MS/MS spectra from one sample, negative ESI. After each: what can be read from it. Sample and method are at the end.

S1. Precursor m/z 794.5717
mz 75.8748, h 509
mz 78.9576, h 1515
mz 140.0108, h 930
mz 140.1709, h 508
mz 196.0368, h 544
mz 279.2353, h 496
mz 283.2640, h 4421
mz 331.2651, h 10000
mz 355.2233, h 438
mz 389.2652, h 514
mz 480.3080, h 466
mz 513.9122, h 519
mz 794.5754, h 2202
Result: PE 18:0_22:4, C45H82NO8P, [M-H]-; phosphatidylethanolamine by its class-specific fragments. Retention time: 658 s. CE 40.
Peak assignments: 140.0108 C2H7NO4P-; 283.2640 C18H35O2-; 480.3080 C23H47NO7P-; 794.5754 precursor

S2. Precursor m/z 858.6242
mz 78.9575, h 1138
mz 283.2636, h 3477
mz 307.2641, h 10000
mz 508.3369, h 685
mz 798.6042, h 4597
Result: Head-group and chain ions give phosphatidylcholine: PC 18:0_20:2, C46H88NO8P, [M+HCOO]-. Retention time: 691 s. CE 40.
Peak assignments: 283.2636 C18H35O2-; 307.2641 C20H35O2-

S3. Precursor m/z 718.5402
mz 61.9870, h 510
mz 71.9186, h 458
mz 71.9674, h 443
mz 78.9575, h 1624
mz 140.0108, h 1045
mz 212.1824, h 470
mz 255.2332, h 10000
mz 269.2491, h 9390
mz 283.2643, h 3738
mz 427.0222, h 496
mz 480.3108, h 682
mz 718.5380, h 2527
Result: Fragments are those of a phosphatidylethanolamine. Mass fits PE 34:0, C39H78NO8P, as [M-H]-. Retention time: 691 s. CE 40.
Peak assignments: 140.0108 C2H7NO4P-; 255.2332 C16H31O2-; 269.2491 C17H33O2-; 283.2643 C18H35O2-; 718.5380 precursor

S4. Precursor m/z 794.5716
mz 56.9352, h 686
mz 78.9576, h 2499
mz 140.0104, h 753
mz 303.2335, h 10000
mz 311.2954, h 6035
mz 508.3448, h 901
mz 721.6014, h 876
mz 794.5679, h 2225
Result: PE 20:0_20:4, C45H82NO8P, [M-H]-; phosphatidylethanolamine by its class-specific fragments. Double-bond positions are not determined. Retention time: 719 s. CE 40.
Peak assignments: 303.2335 C20H31O2-; 311.2954 C20H39O2-; 794.5679 precursor

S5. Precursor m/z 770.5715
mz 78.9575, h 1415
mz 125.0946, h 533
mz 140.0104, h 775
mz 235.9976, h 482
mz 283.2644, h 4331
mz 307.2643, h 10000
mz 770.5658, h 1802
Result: phosphatidylethanolamine; PE 18:0_20:2; C43H82NO8P; [M-H]-. Double-bond positions are not determined. Retention time: 727 s. CE 40.
Peak assignments: 283.2644 C18H35O2-; 307.2643 C20H35O2-; 770.5658 precursor

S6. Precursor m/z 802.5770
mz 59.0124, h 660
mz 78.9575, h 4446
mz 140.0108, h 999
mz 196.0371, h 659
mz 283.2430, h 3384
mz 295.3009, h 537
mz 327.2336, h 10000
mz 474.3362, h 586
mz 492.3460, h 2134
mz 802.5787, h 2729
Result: C47H81NO7P-; most likely C47H82NO7P as [M-H]-. No structure assigned. Class: Glycerophospholipids. Retention time: 761 s. CE 40.
Peak assignments: 140.0108 C2H7NO4P-; 196.0371 C5H11NO5P-; 283.2430 C21H31-; 295.3009 C20H39O-; 327.2336 C22H31O2-; 474.3362 C25H49NO5P-; 492.3460 C25H51NO6P-; 802.5787 precursor

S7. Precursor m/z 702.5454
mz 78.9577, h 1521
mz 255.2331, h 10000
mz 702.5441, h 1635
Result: C39H77NO7P-; most likely C39H78NO7P as [M-H]-. No structure assigned. Class: Glycerophospholipids. Retention time: 778 s. CE 40.
Peak assignments: 255.2331 C16H31O2-; 702.5441 precursor

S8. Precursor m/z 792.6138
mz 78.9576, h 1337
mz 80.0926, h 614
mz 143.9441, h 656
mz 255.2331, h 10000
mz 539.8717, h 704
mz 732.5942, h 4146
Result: The ion is C43H87NO9P-. Class: Glycerophospholipids. Retention time: 779 s. CE 40.
Peak assignments: 255.2331 C16H31O2-

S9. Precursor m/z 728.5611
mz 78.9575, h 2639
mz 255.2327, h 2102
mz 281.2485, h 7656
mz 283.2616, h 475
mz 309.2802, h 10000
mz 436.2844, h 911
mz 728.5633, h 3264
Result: [M-H]- of PE O-36:2, C41H80NO7P. Retention time: 783 s. CE 40.
Peak assignments: 255.2327 C16H31O2-; 281.2485 C18H33O2-; 309.2802 C20H37O2-; 728.5633 precursor

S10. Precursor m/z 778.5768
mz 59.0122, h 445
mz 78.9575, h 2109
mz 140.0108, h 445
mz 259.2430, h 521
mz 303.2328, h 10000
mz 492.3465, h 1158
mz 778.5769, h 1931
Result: C45H81NO7P-; most likely C45H82NO7P as [M-H]-. No structure assigned. Class: Glycerophospholipids. Retention time: 788 s. CE 40.
Peak assignments: 140.0108 C2H7NO4P-; 259.2430 C19H31-; 303.2328 C20H31O2-; 492.3465 C25H51NO6P-; 778.5769 precursor

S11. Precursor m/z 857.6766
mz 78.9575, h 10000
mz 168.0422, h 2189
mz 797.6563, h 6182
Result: Fragments are those of a sphingomyelin. Mass fits SM 42:2;O2, C47H93N2O6P, as [M+HCOO]-. Only the total of carbons and double bonds is known. Retention time: 788 s. CE 40.
Peak assignments: 168.0422 C4H11NO4P-

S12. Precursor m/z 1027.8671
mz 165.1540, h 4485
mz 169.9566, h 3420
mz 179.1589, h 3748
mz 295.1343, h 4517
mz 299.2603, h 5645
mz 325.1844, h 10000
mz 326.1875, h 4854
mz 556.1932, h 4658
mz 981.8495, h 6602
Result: No confident match or formula. Retention time: 792 s. CE 40.

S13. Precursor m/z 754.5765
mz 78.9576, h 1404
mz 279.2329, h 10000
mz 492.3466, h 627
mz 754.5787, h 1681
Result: [M-H]- of PE O-38:3, C43H82NO7P. Retention time: 796 s. CE 40.
Peak assignments: 279.2329 C18H31O2-; 492.3466 C25H51NO6P-; 754.5787 precursor

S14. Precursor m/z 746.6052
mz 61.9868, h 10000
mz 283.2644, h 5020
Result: No confident match or formula. Retention time: 801 s. CE 40.

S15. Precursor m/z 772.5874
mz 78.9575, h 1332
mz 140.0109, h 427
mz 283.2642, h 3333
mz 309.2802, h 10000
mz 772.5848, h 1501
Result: Level 3: PE 18:0_20:1 | C43H84NO8P | [M-H]-. Chain lengths come from the fragments; sn-positions and double-bond positions are open. Retention time: 803 s. CE 40.
Peak assignments: 140.0109 C2H7NO4P-; 283.2642 C18H35O2-; 309.2802 C20H37O2-; 772.5848 precursor

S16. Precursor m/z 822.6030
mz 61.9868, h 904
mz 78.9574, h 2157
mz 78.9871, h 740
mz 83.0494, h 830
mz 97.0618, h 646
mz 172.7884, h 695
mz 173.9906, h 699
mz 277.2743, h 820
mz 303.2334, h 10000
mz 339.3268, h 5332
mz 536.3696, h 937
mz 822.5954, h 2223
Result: C47H85NO8P-; most likely C47H86NO8P as [M-H]-. No structure assigned. Class: Glycerophospholipids. Retention time: 811 s. CE 40.
Peak assignments: 83.0494 C5H7O-; 303.2334 C20H31O2-; 339.3268 C22H43O2-; 822.5954 precursor

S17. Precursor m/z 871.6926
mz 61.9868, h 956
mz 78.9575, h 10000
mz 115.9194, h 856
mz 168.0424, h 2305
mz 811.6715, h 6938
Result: Level 3: SM 43:2;O2 | C48H95N2O6P | [M+HCOO]-. Retention time: 811 s. CE 40.
Peak assignments: 168.0424 C4H11NO4P-; 811.6715 C47H92N2O6P-

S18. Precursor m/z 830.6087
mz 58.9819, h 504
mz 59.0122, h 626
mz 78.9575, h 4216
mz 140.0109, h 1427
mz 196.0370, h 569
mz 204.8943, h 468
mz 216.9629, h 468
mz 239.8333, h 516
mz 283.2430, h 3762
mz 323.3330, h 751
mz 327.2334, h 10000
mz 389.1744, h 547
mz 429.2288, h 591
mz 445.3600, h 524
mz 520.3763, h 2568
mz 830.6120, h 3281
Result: C49H85NO7P-; most likely C49H86NO7P as [M-H]-. No structure assigned. Class: Glycerophospholipids. Retention time: 816 s. CE 40.
Peak assignments: 140.0109 C2H7NO4P-; 196.0370 C5H11NO5P-; 283.2430 C21H31-; 327.2334 C22H31O2-; 389.1744 C25H25O4-; 520.3763 C27H55NO6P-; 830.6120 precursor

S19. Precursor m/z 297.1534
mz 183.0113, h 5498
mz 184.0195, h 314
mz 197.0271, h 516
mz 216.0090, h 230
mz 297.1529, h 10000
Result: C16H25O3S-; most likely C16H26O3S as [M-H]-. No structure assigned. Class: Benzene and substituted derivatives. Retention time: 826 s. CE 40.
Possible structures for C16H26O3S [M-H]- (probability): 4-decan-3-ylbenzenesulfonic acid, CCCCCCCC(CC)c1ccc(S(=O)(=O)O)cc1, p=0.19; 4-decan-2-ylbenzenesulfonic acid, CCCCCCCCC(C)c1ccc(S(=O)(=O)O)cc1, p=0.07; 4-decylbenzenesulfonic acid, CCCCCCCCCCc1ccc(S(=O)(=O)O)cc1, p=0.05; 4-decan-5-ylbenzenesulfonic acid, CCCCCC(CCCC)c1ccc(S(=O)(=O)O)cc1, p=0.04; C10-LAS, CCCCCCC(CCC)c1ccc(S(=O)(=O)O)cc1, p=0.04; none of these, p=0.61
Peak assignments: 183.0113 C8H7O3S-; 197.0271 C9H9O3S-; 297.1529 precursor

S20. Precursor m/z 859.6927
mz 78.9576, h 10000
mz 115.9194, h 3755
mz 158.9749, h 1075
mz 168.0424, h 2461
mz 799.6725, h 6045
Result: SM 42:1;O2, C47H95N2O6P, [M+HCOO]-; sphingomyelin by its class-specific fragments. Retention time: 842 s. CE 40.
Peak assignments: 168.0424 C4H11NO4P-

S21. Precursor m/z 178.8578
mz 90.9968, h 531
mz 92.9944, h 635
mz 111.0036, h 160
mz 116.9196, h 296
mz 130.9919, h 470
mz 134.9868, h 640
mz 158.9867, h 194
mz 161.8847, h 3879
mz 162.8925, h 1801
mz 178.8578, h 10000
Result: No confident match or formula. Retention time: 847 s. CE 40.

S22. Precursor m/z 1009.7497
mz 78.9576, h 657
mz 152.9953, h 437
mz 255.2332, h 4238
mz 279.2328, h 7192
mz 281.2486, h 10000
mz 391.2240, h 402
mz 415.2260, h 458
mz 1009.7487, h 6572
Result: C58H106O11P-; most likely C58H107O11P as [M-H]-. No structure assigned. Class: Glycerophospholipids. Retention time: 858 s. CE 40.
Possible structures for C58H107O11P [M-H]- (probability): CCCCCC=CCC=CCCCCCCCC(=O)OC(COC(=O)CCCCCCCC=CCCCCCCCC)COP(=O)(O)OCC(CO)OC(=O)CCCCCCCCCCCCCCC, p=0.30; CCCCCC=CCC=CCCCCCCCC(=O)OC(CO)COP(=O)(O)OCC(COC(=O)CCCCCCCCCCCCCCC)OC(=O)CCCCCCCC=CCCCCCCCC (in silico), p=0.07; none of these, p=0.63
Peak assignments: 152.9953 C3H6O5P-; 255.2332 C16H31O2-; 279.2328 C18H31O2-; 281.2486 C18H33O2-; 391.2240 C19H36O6P-; 415.2260 C21H36O6P-; 1009.7487 precursor

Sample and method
Species: Mus musculus
Mass spectrometer: Thermo Q Exactive Plus Orbitrap
Genotype: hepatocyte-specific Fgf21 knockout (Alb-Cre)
Material: heart
Treatment: transverse aortic constriction
Time: 8 weeks post-surgery
Method: negative ion mode, reversed phase C18
Dataset: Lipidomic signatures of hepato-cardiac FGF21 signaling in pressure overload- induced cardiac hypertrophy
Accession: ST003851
